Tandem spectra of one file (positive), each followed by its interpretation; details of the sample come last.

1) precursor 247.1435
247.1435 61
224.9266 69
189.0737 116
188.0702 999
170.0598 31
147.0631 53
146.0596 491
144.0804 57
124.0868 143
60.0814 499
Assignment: Hypaphorine, C14H18N2O2, [M+H]+, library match (level 2). SMILES C[N+](C)(C)C(Cc1c[nH]c2ccccc12)C(=O)[O-]. Compound class: Organic acids and derivatives / Carboxylic acids and derivatives. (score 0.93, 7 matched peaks). It comes off at 93 s.
Annotated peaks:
  m/z 60.0814 C3H10N+ protonated trimethylamine
  m/z 144.0804 C10H10N+
  m/z 146.0596 C9H8NO+
  m/z 170.0598 C11H8NO+ loss of C3H11NO
  m/z 188.0702 C11H10NO2+ loss of C3H9N
  m/z 247.1435 precursor

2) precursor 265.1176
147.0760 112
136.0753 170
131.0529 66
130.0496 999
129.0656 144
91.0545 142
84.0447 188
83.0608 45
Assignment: Neutral formula C13H16N2O4 ([M+H]+); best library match Phenylacetylglutamine, SMILES NC(=O)CCC(NC(=O)Cc1ccccc1)C(=O)O. It comes off at 113 s.
Annotated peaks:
  m/z 83.0608 C4H7N2+
  m/z 84.0447 C4H6NO+
  m/z 91.0545 C7H7+ benzyl/tropylium
  m/z 129.0656 C5H9N2O2+
  m/z 130.0496 C5H8NO3+
  m/z 136.0753 C8H10NO+
  m/z 147.0760 C5H11N2O3+

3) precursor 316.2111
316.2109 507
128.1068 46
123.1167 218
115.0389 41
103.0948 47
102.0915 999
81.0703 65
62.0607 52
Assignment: C16H30NO5+; most likely C16H29NO5 as [M+H]+. No structure assigned. Likely class: Fatty Acyls. It comes off at 124 s.
Annotated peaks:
  m/z 62.0607 C2H8NO+
  m/z 81.0703 C6H9+
  m/z 102.0915 C5H12NO+
  m/z 115.0389 C5H7O3+
  m/z 123.1167 C9H15+
  m/z 128.1068 C7H14NO+
  m/z 316.2109 precursor
Candidates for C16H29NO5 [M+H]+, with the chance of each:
  COC(=O)CCC(=O)OCCN1C(C)(C)CC(O)CC1(C)C (0.11)
  CC1(C)CC(OC(=O)CCCC(=O)O)CC(C)(C)N1CCO (in silico) (0.03)
  COC(=O)CCC(=O)OC1CC(C)(C)N(CCO)C(C)(C)C1 (in silico) (0.03)
  other (0.83)

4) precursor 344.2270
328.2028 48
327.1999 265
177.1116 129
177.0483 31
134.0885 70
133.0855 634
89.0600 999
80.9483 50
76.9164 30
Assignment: C14H30O8, seen as [M+NH4]+; assigned to heptaethylene glycol, OCCOCCOCCOCCOCCOCCOCCO. It comes off at 130 s.
Annotated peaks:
  m/z 89.0600 C4H9O2+
  m/z 133.0855 C6H13O3+
  m/z 177.1116 C8H17O4+
Candidates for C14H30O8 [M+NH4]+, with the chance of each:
  heptaethylene glycol, OCCOCCOCCOCCOCCOCCOCCO (0.95)
  other (0.05)

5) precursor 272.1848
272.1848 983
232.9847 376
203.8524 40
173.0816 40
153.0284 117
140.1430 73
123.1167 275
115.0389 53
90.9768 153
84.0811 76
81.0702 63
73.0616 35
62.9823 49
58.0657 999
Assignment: C14H26NO4+; most likely C14H25NO4 as [M+H]+. No structure assigned. It comes off at 133 s.
Annotated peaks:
  m/z 58.0657 C3H8N+
  m/z 81.0702 C6H9+
  m/z 84.0811 C5H10N+
  m/z 115.0389 C5H7O3+
  m/z 123.1167 C9H15+
  m/z 140.1430 C9H18N+
  m/z 173.0816 C8H13O4+ loss of C6H13N
  m/z 272.1848 precursor
Candidates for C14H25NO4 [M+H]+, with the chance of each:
  CC1(C)CC(OC(=O)CCCC(=O)O)CC(C)(C)N1 (0.40)
  COC(=O)CCC(=O)OC1CC(C)(C)NC(C)(C)C1 (0.32)
  CC(CC(=O)OC1CC(C)(C)NC(C)(C)C1)C(=O)O (0.08)
  other (0.20)

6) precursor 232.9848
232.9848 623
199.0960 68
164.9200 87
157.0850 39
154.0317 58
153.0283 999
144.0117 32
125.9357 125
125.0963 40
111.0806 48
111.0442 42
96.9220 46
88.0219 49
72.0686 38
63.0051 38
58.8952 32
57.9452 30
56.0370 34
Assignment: Unknown. It comes off at 133 s.

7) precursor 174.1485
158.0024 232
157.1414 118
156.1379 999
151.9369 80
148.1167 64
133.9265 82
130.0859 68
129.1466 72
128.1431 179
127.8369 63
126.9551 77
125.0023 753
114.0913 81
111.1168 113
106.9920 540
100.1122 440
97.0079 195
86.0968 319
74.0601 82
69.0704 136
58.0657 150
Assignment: Composition C9H20NO2+; not identified further. It comes off at 144 s.
Annotated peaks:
  m/z 58.0657 C3H8N+
  m/z 69.0704 C5H9+
  m/z 74.0601 C3H8NO+
  m/z 86.0968 C5H12N+ loss of C4H8O2
  m/z 100.1122 C6H14N+ loss of C3H6O2
  m/z 111.1168 C8H15+ loss of CH5NO2
  m/z 114.0913 C6H12NO+ loss of C3H8O
  m/z 128.1431 C8H18N+ loss of CH2O2
  m/z 130.0859 C6H12NO2+ loss of C3H8
  m/z 156.1379 C9H18NO+ loss of H2O

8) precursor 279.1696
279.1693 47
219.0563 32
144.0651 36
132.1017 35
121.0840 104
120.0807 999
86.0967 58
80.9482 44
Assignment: C15H23N2O3+; most likely C15H22N2O3 as [M+H]+. No structure assigned. Likely class: Carboxylic acids and derivatives. It comes off at 155 s.
Annotated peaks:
  m/z 86.0967 C5H12N+
  m/z 120.0807 C8H10N+
  m/z 279.1693 precursor

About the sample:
Organism or sample type: Homo sapiens
Instrument: Q Exactive
This injection: material: blood plasma
Dataset: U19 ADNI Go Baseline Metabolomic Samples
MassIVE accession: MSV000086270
